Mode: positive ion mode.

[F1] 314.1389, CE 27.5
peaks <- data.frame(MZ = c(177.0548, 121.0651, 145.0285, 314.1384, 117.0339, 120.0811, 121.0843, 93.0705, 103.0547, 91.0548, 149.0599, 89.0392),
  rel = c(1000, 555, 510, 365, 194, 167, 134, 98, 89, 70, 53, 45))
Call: [M+H]+, C18H19NO4, COc1cc(C=CC(=O)NCCc2ccc(O)cc2)ccc1O, feruloyltyramine [level 2] A positional isomer or stereoisomer could give the same spectrum. Belongs to Benzenoids / Phenols. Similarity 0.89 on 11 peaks.
Peak assignments: 89.0392: C7H5+; 91.0548: C7H7+ benzyl/tropylium; 93.0705: C7H9+; 103.0547: C8H7+; 117.0339: C8H5O+; 121.0651: C8H9O+ (piece *CCc1ccc(O)cc1); 145.0285: C9H5O2+; 149.0599: C9H9O2+ (piece *C=Cc1ccc(O)c(OC)c1); 177.0548: C10H9O3+ feruloyl acylium; 314.1384: precursor

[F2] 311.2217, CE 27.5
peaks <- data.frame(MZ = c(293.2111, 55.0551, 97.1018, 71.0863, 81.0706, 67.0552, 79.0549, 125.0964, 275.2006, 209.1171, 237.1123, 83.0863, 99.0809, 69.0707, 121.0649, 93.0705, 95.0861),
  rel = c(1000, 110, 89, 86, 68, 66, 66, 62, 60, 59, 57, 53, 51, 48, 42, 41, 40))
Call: Composition C18H31O4+; not identified further.
Peak assignments: 55.0551: C4H7+; 67.0552: C5H7+; 69.0707: C5H9+; 71.0863: C5H11+; 79.0549: C6H7+; 81.0706: C6H9+; 83.0863: C6H11+; 93.0705: C7H9+; 95.0861: C7H11+; 97.1018: C7H13+; 99.0809: C6H11O+; 121.0649: C8H9O+; 125.0964: C8H13O+; 209.1171: C12H17O3+; 275.2006: C18H27O2+; 293.2111: C18H29O3+

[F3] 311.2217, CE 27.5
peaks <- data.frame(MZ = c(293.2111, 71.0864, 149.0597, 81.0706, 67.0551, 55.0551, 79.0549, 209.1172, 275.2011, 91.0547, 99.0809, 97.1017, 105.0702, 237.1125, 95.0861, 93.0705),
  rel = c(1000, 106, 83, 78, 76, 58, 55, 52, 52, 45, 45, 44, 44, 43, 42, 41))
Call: Composition C18H31O4+; not identified further.
Peak assignments: 55.0551: C4H7+; 67.0551: C5H7+; 71.0864: C5H11+; 79.0549: C6H7+; 81.0706: C6H9+; 91.0547: C7H7+; 93.0705: C7H9+; 95.0861: C7H11+; 97.1017: C7H13+; 99.0809: C6H11O+; 105.0702: C8H9+; 149.0597: C9H9O2+; 209.1172: C12H17O3+; 275.2011: C18H27O2+; 293.2111: C18H29O3+

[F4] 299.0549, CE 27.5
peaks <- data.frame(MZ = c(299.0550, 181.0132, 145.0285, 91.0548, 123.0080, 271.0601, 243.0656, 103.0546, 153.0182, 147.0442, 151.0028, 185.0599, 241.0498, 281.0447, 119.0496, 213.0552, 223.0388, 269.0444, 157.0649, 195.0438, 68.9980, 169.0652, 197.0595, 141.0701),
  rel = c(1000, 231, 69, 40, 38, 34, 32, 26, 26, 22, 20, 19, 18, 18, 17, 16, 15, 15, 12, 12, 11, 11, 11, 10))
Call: C16H11O6+; most likely C16H10O6 as [M+H]+. No structure assigned.
Peak assignments: 68.9980: C3HO2+; 103.0546: C8H7+; 119.0496: C8H7O+; 145.0285: C9H5O2+; 147.0442: C9H7O2+; 153.0182: C7H5O4+; 169.0652: C12H9O+; 181.0132: C8H5O5+; 185.0599: C12H9O2+; 195.0438: C13H7O2+; 197.0595: C13H9O2+; 213.0552: C13H9O3+; 241.0498: C14H9O4+; 243.0656: C14H11O4+; 269.0444: C15H9O5+; 271.0601: C15H11O5+; 281.0447: C16H9O5+; 299.0550: precursor
Chance of each structure for C16H10O6 [M+H]+: 14% Irisone B, O=c1c(-c2ccccc2O)coc2cc3c(c(O)c12)OCO3; 86% not listed

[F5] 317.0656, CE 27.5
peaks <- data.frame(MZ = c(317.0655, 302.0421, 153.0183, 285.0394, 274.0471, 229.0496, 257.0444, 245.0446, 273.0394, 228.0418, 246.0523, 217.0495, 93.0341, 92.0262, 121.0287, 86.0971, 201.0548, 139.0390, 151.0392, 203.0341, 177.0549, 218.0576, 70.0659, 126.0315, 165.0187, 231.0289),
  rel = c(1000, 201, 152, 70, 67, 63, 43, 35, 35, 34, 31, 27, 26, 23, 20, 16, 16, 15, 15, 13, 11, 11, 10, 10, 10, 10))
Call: Composition C16H13O7+; not identified further. Likely class: Flavonoids.
Peak assignments: 92.0262: C6H4O+•; 93.0341: C6H5O+; 121.0287: C7H5O2+; 139.0390: C7H7O3+; 151.0392: C8H7O3+; 153.0183: C7H5O4+; 165.0187: C8H5O4+; 177.0549: C10H9O3+; 201.0548: C12H9O3+; 203.0341: C11H7O4+; 217.0495: C12H9O4+; 228.0418: C13H8O4+•; 229.0496: C13H9O4+; 231.0289: C12H7O5+; 245.0446: C13H9O5+; 246.0523: C13H10O5+•; 257.0444: C14H9O5+; 273.0394: C14H9O6+; 274.0471: C14H10O6+•; 285.0394: C15H9O6+; 302.0421: C15H10O7+•; 317.0655: precursor

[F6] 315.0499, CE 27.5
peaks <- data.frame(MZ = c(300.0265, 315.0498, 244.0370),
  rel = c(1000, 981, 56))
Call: C16H11O7+; most likely C16H10O7 as [M+H]+. No structure assigned. Likely class: Isoflavonoids.
Peak assignments: 300.0265: C15H8O7+•; 315.0498: precursor
Chance of each structure for C16H10O7 [M+H]+: 7% COc1c(O)cc2c(=O)c3c(oc2c1O)oc1c(O)cccc13; 4% COc1c(O)cc2oc3oc4c(O)cccc4c3c(=O)c2c1O; 4% COc1ccc2c(oc3oc4cc(O)cc(O)c4c(=O)c32)c1O; 4% COc1c(O)cc2oc3oc4cc(O)ccc4c3c(=O)c2c1O; 81% not listed

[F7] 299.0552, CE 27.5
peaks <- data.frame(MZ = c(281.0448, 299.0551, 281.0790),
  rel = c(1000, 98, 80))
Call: Composition C16H11O6+; not identified further.
Peak assignments: 281.0448: C16H9O5+; 299.0551: precursor

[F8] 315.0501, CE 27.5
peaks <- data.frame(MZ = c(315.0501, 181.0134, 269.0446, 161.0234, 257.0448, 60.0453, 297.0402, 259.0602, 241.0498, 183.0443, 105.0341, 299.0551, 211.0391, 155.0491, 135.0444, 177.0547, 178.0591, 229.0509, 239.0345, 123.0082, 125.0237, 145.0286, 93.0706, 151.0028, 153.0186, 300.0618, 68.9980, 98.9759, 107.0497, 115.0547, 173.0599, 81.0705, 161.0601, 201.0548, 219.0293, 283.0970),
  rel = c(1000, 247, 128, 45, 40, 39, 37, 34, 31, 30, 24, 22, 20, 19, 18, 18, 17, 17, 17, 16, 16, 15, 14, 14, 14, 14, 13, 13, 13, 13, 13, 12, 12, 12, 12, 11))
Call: C16H11O7+; most likely C16H10O7 as [M+H]+. No structure assigned.
Peak assignments: 68.9980: C3HO2+; 105.0341: C7H5O+; 115.0547: C9H7+; 125.0237: C6H5O3+; 135.0444: C8H7O2+; 145.0286: C9H5O2+; 153.0186: C7H5O4+; 155.0491: C11H7O+; 161.0234: C9H5O3+; 181.0134: C8H5O5+; 183.0443: C12H7O2+; 201.0548: C12H9O3+; 211.0391: C13H7O3+; 219.0293: C11H7O5+; 229.0509: C13H9O4+; 241.0498: C14H9O4+; 257.0448: C14H9O5+; 259.0602: C14H11O5+; 269.0446: C15H9O5+; 297.0402: C16H9O6+; 315.0501: precursor

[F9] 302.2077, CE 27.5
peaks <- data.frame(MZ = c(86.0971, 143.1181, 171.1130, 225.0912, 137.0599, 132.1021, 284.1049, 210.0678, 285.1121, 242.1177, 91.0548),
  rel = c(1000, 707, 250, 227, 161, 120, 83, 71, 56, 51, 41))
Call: C14H28N3O4+; most likely C14H27N3O4 as [M+H]+. No structure assigned.
Peak assignments: 86.0971: C5H12N+; 91.0548: C7H7+; 132.1021: C6H14NO2+; 137.0599: C8H9O2+; 143.1181: C7H15N2O+; 171.1130: C8H15N2O2+

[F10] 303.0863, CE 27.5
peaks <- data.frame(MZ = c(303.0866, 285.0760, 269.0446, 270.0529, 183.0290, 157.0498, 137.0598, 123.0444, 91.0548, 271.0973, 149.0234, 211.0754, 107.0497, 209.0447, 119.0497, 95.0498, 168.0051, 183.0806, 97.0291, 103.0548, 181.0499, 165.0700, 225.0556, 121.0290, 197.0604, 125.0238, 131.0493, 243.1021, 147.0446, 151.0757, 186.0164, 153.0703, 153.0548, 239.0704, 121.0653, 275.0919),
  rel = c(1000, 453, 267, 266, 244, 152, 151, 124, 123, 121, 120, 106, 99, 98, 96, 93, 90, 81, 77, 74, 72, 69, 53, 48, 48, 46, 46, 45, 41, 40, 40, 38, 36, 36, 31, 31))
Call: C16H15O6+; most likely C16H14O6 as [M+H]+. No structure assigned.
Peak assignments: 91.0548: C7H7+; 95.0498: C6H7O+; 97.0291: C5H5O2+; 103.0548: C8H7+; 107.0497: C7H7O+; 119.0497: C8H7O+; 121.0290: C7H5O2+; 121.0653: C8H9O+; 123.0444: C7H7O2+; 125.0238: C6H5O3+; 131.0493: C9H7O+; 137.0598: C8H9O2+; 147.0446: C9H7O2+; 149.0234: C8H5O3+; 151.0757: C9H11O2+; 153.0548: C8H9O3+; 153.0703: C12H9+; 157.0498: C7H9O4+; 165.0700: C13H9+; 168.0051: C7H4O5+•; 181.0499: C9H9O4+; 183.0290: C8H7O5+; 183.0806: C13H11O+; 197.0604: C13H9O2+; 209.0447: C10H9O5+; 211.0754: C14H11O2+; 225.0556: C14H9O3+; 239.0704: C15H11O3+; 269.0446: C15H9O5+; 270.0529: C15H10O5+•; 275.0919: C15H15O5+; 285.0760: C16H13O5+; 303.0866: precursor

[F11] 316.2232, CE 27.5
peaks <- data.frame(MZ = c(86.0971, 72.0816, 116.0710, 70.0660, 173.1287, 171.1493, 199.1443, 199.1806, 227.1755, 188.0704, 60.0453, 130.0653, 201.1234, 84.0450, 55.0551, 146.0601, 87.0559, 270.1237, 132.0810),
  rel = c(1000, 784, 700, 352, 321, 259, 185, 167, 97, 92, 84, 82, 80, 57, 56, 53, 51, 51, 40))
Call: C15H30N3O4+; most likely C15H29N3O4 as [M+H]+. No structure assigned.
Peak assignments: 55.0551: C4H7+; 60.0453: C2H6NO+; 70.0660: C4H8N+; 72.0816: C4H10N+; 84.0450: C4H6NO+; 86.0971: C5H12N+; 87.0559: C3H7N2O+; 116.0710: C5H10NO2+; 130.0653: C9H8N+; 132.0810: C9H10N+; 146.0601: C9H8NO+; 171.1493: C9H19N2O+; 173.1287: C8H17N2O2+; 199.1443: C10H19N2O2+; 199.1806: C11H23N2O+; 201.1234: C9H17N2O3+; 227.1755: C12H23N2O2+

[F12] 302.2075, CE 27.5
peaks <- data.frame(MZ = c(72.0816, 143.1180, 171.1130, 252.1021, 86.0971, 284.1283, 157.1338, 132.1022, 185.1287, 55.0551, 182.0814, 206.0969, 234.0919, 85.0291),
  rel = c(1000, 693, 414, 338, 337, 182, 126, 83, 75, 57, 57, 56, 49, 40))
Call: C14H28N3O4+; most likely C14H27N3O4 as [M+H]+. No structure assigned.
Peak assignments: 55.0551: C4H7+; 72.0816: C4H10N+; 85.0291: C4H5O2+; 86.0971: C5H12N+; 132.1022: C6H14NO2+; 143.1180: C7H15N2O+; 157.1338: C8H17N2O+; 171.1130: C8H15N2O2+; 185.1287: C9H17N2O2+
Chance of each structure for C14H27N3O4 [M+H]+: 17% Ala-Val-Ile, CCC(C)C(NC(=O)C(NC(=O)C(C)N)C(C)C)C(=O)O; 12% Ala-Val-Leu, CC(C)CC(NC(=O)C(NC(=O)C(C)N)C(C)C)C(=O)O; 71% not listed

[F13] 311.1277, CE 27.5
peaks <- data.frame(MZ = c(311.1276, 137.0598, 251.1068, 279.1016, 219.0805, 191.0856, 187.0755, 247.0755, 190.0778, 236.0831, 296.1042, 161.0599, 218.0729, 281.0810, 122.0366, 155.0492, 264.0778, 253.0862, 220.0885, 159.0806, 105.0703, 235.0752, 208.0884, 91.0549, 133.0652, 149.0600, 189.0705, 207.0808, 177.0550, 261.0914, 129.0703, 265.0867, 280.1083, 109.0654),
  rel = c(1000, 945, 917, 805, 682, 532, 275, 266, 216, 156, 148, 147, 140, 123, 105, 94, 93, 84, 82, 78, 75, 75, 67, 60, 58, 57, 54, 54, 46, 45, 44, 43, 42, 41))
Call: Composition C19H19O4+; not identified further.
Peak assignments: 91.0549: C7H7+; 105.0703: C8H9+; 109.0654: C7H9O+; 122.0366: C7H6O2+•; 129.0703: C10H9+; 133.0652: C9H9O+; 137.0598: C8H9O2+; 149.0600: C9H9O2+; 155.0492: C11H7O+; 159.0806: C11H11O+; 161.0599: C10H9O2+; 177.0550: C10H9O3+; 187.0755: C12H11O2+; 189.0705: C15H9+; 190.0778: C15H10+•; 191.0856: C15H11+; 207.0808: C15H11O+; 218.0729: C16H10O+•; 219.0805: C16H11O+; 235.0752: C16H11O2+; 236.0831: C16H12O2+•; 247.0755: C17H11O2+; 251.1068: C17H15O2+; 253.0862: C16H13O3+; 261.0914: C18H13O2+; 265.0867: C17H13O3+; 279.1016: C18H15O3+; 281.0810: C17H13O4+; 296.1042: C18H16O4+•; 311.1276: precursor

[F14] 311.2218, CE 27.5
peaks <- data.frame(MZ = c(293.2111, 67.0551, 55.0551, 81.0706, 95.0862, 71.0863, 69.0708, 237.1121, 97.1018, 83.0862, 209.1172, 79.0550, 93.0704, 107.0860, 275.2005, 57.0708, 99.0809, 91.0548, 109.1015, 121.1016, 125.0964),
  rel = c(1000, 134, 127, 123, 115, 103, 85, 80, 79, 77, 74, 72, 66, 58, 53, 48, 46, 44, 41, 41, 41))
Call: Composition C18H31O4+; not identified further.
Peak assignments: 55.0551: C4H7+; 57.0708: C4H9+; 67.0551: C5H7+; 69.0708: C5H9+; 71.0863: C5H11+; 79.0550: C6H7+; 81.0706: C6H9+; 83.0862: C6H11+; 91.0548: C7H7+; 93.0704: C7H9+; 95.0862: C7H11+; 97.1018: C7H13+; 99.0809: C6H11O+; 107.0860: C8H11+; 109.1015: C8H13+; 121.1016: C9H13+; 125.0964: C8H13O+; 209.1172: C12H17O3+; 275.2005: C18H27O2+; 293.2111: C18H29O3+

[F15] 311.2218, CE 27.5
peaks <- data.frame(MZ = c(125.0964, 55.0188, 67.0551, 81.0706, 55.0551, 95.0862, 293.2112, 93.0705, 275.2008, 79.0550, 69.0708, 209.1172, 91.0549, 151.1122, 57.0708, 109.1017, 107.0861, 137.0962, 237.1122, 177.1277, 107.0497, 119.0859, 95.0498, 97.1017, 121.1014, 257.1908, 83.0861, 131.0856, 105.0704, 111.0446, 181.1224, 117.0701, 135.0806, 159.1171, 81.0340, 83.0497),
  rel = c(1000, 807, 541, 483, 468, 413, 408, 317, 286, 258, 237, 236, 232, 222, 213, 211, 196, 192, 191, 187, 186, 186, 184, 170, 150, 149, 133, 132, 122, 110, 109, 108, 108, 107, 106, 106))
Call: Composition C18H31O4+; not identified further.
Peak assignments: 55.0188: C3H3O+; 55.0551: C4H7+; 57.0708: C4H9+; 67.0551: C5H7+; 69.0708: C5H9+; 79.0550: C6H7+; 81.0340: C5H5O+; 81.0706: C6H9+; 83.0497: C5H7O+; 83.0861: C6H11+; 91.0549: C7H7+; 93.0705: C7H9+; 95.0498: C6H7O+; 95.0862: C7H11+; 97.1017: C7H13+; 105.0704: C8H9+; 107.0497: C7H7O+; 107.0861: C8H11+; 109.1017: C8H13+; 111.0446: C6H7O2+; 117.0701: C9H9+; 119.0859: C9H11+; 121.1014: C9H13+; 125.0964: C8H13O+; 131.0856: C10H11+; 135.0806: C9H11O+; 137.0962: C9H13O+; 151.1122: C10H15O+; 159.1171: C12H15+; 177.1277: C12H17O+; 181.1224: C11H17O2+; 209.1172: C12H17O3+; 257.1908: C18H25O+; 275.2008: C18H27O2+; 293.2112: C18H29O3+

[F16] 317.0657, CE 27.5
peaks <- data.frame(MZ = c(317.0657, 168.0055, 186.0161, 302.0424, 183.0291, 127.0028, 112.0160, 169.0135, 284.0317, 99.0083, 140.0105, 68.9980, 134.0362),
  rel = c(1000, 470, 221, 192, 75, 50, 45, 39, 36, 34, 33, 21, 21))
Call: Composition C16H13O7+; not identified further. Likely class: Flavonoids.
Peak assignments: 68.9980: C3HO2+; 99.0083: C4H3O3+; 127.0028: C5H3O4+; 168.0055: C7H4O5+•; 169.0135: C7H5O5+; 183.0291: C8H7O5+; 186.0161: C7H6O6+•; 302.0424: C15H10O7+•; 317.0657: precursor

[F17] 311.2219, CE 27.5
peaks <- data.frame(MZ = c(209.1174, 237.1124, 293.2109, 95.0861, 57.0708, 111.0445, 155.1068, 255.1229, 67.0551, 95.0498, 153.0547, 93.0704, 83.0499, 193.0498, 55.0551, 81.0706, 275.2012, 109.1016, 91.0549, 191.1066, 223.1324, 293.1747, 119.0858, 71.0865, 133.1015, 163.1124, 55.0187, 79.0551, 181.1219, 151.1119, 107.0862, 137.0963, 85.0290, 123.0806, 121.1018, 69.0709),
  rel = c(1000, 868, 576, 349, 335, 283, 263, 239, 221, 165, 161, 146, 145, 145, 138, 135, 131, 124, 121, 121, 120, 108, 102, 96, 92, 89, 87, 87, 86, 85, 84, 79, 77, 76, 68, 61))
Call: Composition C18H31O4+; not identified further.
Peak assignments: 55.0187: C3H3O+; 55.0551: C4H7+; 57.0708: C4H9+; 67.0551: C5H7+; 69.0709: C5H9+; 71.0865: C5H11+; 79.0551: C6H7+; 81.0706: C6H9+; 83.0499: C5H7O+; 85.0290: C4H5O2+; 91.0549: C7H7+; 93.0704: C7H9+; 95.0498: C6H7O+; 95.0861: C7H11+; 107.0862: C8H11+; 109.1016: C8H13+; 111.0445: C6H7O2+; 119.0858: C9H11+; 121.1018: C9H13+; 123.0806: C8H11O+; 133.1015: C10H13+; 137.0963: C9H13O+; 151.1119: C10H15O+; 153.0547: C8H9O3+; 155.1068: C9H15O2+; 163.1124: C11H15O+; 181.1219: C11H17O2+; 209.1174: C12H17O3+; 223.1324: C13H19O3+; 275.2012: C18H27O2+; 293.2109: C18H29O3+

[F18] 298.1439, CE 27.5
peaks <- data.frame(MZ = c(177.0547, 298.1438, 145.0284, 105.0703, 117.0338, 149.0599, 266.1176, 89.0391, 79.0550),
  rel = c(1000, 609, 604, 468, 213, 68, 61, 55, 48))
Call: Composition C18H20NO3+; not identified further. Likely class: Cinnamic acids and derivatives.
Peak assignments: 79.0550: C6H7+; 89.0391: C7H5+; 105.0703: C8H9+; 117.0338: C8H5O+; 145.0284: C9H5O2+; 149.0599: C9H9O2+; 177.0547: C10H9O3+; 266.1176: C17H16NO2+; 298.1438: precursor

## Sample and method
Study organism: Bassia scoparia
MS platform: Q Exactive
Project: Reference metabolome of Bassia scoparia, several tissues, redundant spectra removed
